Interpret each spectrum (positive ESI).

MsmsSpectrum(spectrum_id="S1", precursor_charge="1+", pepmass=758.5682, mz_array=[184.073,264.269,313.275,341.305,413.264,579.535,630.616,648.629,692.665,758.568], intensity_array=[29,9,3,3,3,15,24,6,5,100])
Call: Fragments are those of a phosphatidylcholine. Mass fits PC 34:2, C42H80NO8P, as [M+H]+. Retention time: 507 s.
Peaks:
184.073 C5H15NO4P+
264.269 C18H34N+
341.305 C21H41O3+
413.264 C19H42O7P+
579.535 C37H71O4+
758.568 precursor

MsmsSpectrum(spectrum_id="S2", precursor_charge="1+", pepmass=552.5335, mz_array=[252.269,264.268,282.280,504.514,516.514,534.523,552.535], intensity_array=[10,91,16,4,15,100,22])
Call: Fragments are those of a ceramide. Mass fits Cer 18:1;O2/17:0, C35H69NO3, as [M+H]+. Double-bond positions are not determined. Retention time: 429 s.
Peaks:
252.269 C17H34N+
264.268 C18H34N+
282.280 C18H36NO+
504.514 C34H66NO+ (CH4O2 lost)
516.514 C35H66NO+ (2 H2O lost)
534.523 C35H68NO2+ (H2O lost)
552.535 precursor

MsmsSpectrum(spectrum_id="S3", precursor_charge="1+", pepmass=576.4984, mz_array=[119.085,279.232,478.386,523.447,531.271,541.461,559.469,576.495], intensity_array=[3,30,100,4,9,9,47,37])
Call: The ion is C36H66NO4+. Class: Fatty Acyls. Retention time: 231 s.
Peaks:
279.232 C18H31O2+
478.386 C29H52NO4+ (C7H14 lost)
523.447 C36H59O2+ (2 H2O + NH3 lost)
541.461 C36H61O3+ (H2O + NH3 lost)
559.469 C36H63O4+ (NH3 lost)
576.495 precursor

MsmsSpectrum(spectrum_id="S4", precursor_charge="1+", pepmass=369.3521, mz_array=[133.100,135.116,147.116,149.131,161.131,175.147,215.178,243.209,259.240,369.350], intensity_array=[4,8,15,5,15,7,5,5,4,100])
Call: The ion is C27H45+. Retention time: 645 s.
Peaks:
133.100 C10H13+
135.116 C10H15+
147.116 C11H15+
161.131 C12H17+
175.147 C13H19+
215.178 C16H23+
243.209 C18H27+
259.240 C19H31+
369.350 precursor

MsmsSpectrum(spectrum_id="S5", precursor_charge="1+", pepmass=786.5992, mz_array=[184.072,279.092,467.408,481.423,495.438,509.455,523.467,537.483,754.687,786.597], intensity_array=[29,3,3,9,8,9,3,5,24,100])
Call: Level 3: PC 36:2 | C44H84NO8P | [M+H]+. Only the total of carbons and double bonds is known. Retention time: 596 s.
Peaks:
184.072 C5H15NO4P+
467.408 C29H55O4+
481.423 C30H57O4+
495.438 C31H59O4+
509.455 C32H61O4+
786.597 precursor

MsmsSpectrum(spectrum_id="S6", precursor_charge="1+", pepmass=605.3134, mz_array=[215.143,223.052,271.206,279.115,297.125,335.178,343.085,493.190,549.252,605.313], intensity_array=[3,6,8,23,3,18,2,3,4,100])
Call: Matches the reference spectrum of Bis (2,4-di-tert-butylphenyl) pentaerythritol diphosphite. Formula C33H50O6P2, ion [M+H]+, structure CC(C)(C)c1ccc(OP2OCC3(CO2)COP(Oc2ccc(C(C)(C)C)cc2C(C)(C)C)OC3)c(C(C)(C)C)c1. Retention time: 446 s.
Peaks:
215.143 C15H19O+
223.052 C11H12O3P+
271.206 C19H27O+
335.178 C19H28O3P+
605.313 precursor

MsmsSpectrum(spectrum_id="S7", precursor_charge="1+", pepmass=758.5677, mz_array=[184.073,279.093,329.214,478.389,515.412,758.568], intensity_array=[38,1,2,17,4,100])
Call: PC 34:2, C42H80NO8P, [M+H]+; phosphatidylcholine by its class-specific fragments. Retention time: 682 s.
Peaks:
184.073 C5H15NO4P+
478.389 C29H52NO4+
758.568 precursor

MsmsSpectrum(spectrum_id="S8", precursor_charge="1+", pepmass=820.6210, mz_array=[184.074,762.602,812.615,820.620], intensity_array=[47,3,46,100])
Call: [M+H]+ of PC O-40:6, C48H86NO7P (rule-based lipid annotation). Retention time: 442 s.
Peaks:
184.074 C5H15NO4P+
820.620 precursor

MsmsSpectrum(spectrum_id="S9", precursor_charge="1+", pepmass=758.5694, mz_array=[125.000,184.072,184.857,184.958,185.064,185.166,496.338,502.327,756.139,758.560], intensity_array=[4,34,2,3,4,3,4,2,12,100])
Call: PC 34:2, C42H80NO8P, [M+H]+; phosphatidylcholine by its class-specific fragments. Retention time: 381 s.
Peaks:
125.000 C2H6O4P+
184.072 C5H15NO4P+
496.338 C24H51NO7P+
502.327 C26H49NO6P+
758.560 precursor

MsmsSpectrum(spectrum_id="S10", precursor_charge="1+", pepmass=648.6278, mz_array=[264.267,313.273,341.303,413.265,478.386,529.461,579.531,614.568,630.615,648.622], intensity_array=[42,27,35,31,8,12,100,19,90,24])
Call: Lipid: Cer 18:1;O2/24:1 (C42H81NO3, [M+H]+). Retention time: 506 s.
Peaks:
264.267 C18H34N+
313.273 C19H37O3+
341.303 C21H41O3+
630.615 C42H80NO2+ (H2O lost)
648.622 precursor

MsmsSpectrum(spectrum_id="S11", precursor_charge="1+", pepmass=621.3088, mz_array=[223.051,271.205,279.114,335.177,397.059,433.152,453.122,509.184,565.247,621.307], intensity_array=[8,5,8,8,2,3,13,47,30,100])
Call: Ion C33H51O7P2+, likely [M+H]+ of C33H50O7P2; structure open. Retention time: 294 s.
Ranked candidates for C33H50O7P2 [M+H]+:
30% CC(C)(C)c1ccc(OP2OCC3(CO2)COP(=O)(Oc2ccc(C(C)(C)C)cc2C(C)(C)C)OC3)c(C(C)(C)C)c1
4% CC(C)(C)c1ccc(OP2(=O)OCC3(CO2)COP(=O)(c2ccc(C(C)(C)C)cc2C(C)(C)C)OC3)c(C(C)(C)C)c1 (in silico)
66% none of these
Peaks:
223.051 C11H12O3P+
271.205 C19H27O+
279.114 C15H20O3P+
397.059 C17H19O7P2+
433.152 C19H31O7P2+
453.122 C21H27O7P2+
509.184 C25H35O7P2+
565.247 C29H43O7P2+ (C4H8 lost)
621.307 precursor

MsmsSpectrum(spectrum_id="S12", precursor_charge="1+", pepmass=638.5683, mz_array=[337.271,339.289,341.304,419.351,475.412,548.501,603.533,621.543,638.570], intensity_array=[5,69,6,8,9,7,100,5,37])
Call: Lipid: DG 18:1_18:1 (C39H72O5, [M+NH4]+). Double-bond positions are not determined. Retention time: 491 s.
Peaks:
337.271 C21H37O3+
339.289 C21H39O3+
341.304 C21H41O3+
548.501 C35H66NO3+ (C4H10O2 lost)
603.533 C39H71O4+ (H2O + NH3 lost)
621.543 C39H73O5+ (NH3 lost)
638.570 precursor

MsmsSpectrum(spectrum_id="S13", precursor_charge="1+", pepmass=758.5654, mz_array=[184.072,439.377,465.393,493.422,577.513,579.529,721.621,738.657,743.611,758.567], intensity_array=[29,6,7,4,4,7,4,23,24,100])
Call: [M+H]+ of PC 34:2, C42H80NO8P (rule-based lipid annotation). Retention time: 574 s.
Peaks:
184.072 C5H15NO4P+
439.377 C27H51O4+
465.393 C29H53O4+
493.422 C31H57O4+
758.567 precursor

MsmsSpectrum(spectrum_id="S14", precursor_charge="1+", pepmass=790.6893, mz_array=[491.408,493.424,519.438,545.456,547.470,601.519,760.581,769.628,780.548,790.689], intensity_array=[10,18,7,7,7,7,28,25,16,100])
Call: triacylglycerol; TG 46:3; C49H88O6; [M+NH4]+. Retention time: 579 s.
Peaks:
491.408 C31H55O4+
493.424 C31H57O4+
519.438 C33H59O4+
545.456 C35H61O4+
547.470 C35H63O4+
601.519 C39H69O4+
790.689 precursor

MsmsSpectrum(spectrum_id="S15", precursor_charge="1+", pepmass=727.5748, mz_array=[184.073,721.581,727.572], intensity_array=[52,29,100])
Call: Ion C41H80N2O6P+, likely [M+H]+ of C41H79N2O6P; structure open. Retention time: 339 s.
Peaks:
184.073 C5H15NO4P+
727.572 precursor

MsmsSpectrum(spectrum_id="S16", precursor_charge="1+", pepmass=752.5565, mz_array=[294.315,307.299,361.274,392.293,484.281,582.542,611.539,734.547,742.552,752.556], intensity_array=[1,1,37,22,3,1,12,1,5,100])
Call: Lipid PE O-38:5 (C43H78NO7P, [M+H]+); chains and positions are not fixed. Retention time: 445 s.
Peaks:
307.299 C21H39O+
361.274 C23H37O3+
484.281 C25H43NO6P+
611.539 C41H71O3+
752.556 precursor

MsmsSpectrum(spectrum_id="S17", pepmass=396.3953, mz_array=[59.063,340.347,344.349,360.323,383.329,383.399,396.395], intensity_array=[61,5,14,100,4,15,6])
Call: Unknown. Retention time: 271 s.

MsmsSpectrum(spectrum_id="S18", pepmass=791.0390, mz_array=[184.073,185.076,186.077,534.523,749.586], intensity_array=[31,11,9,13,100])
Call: Unknown. Retention time: 433 s.

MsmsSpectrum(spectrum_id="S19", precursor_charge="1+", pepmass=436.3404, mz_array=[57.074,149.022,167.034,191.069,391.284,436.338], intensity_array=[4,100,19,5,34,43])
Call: Ion C26H46NO4+, likely [M+NH4]+ of C26H42O4; structure open. Retention time: 498 s.
Peaks:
149.022 C8H5O3+
167.034 C8H7O4+
191.069 C11H11O3+
391.284 C24H39O4+ (C2H7N lost)
436.338 precursor

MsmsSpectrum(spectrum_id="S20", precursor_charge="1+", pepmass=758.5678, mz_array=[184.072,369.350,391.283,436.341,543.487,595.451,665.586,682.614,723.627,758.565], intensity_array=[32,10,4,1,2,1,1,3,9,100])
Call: Level 3: PC 34:2 | C42H80NO8P | [M+H]+. Retention time: 585 s.
Peaks:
184.072 C5H15NO4P+
369.350 C27H45+
391.283 C24H39O4+
436.341 C26H46NO4+
543.487 C33H68O3P+
758.565 precursor

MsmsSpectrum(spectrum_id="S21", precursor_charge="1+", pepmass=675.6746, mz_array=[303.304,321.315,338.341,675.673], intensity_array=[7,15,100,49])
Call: The ion is C44H87N2O2+. Class: Fatty Acyls. Retention time: 272 s.
Peaks:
303.304 C22H39+
321.315 C22H41O+
338.341 C22H44NO+
675.673 precursor

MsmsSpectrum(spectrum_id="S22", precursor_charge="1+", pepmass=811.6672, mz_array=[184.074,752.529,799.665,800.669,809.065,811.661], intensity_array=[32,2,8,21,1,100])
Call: Level 3: SM 42:3;O2 | C47H91N2O6P | [M+H]+. Retention time: 463 s.
Peaks:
184.074 C5H15NO4P+
811.661 precursor

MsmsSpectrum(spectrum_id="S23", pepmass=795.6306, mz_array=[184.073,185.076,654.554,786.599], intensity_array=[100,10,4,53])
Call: Unknown. Retention time: 446 s.

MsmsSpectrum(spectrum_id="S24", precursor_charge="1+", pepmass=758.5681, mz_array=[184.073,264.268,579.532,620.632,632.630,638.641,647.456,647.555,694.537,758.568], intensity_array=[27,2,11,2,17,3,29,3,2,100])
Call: PC 34:2, C42H80NO8P, [M+H]+; phosphatidylcholine by its class-specific fragments. Only the total of carbons and double bonds is known. Retention time: 537 s.
Peaks:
184.073 C5H15NO4P+
264.268 C18H34N+
579.532 C37H71O4+
647.555 C41H76O3P+
694.537 C37H77NO8P+ (C5H4 lost)
758.568 precursor

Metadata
Organism or sample type: Homo sapiens
Sample: material: plasma
Project: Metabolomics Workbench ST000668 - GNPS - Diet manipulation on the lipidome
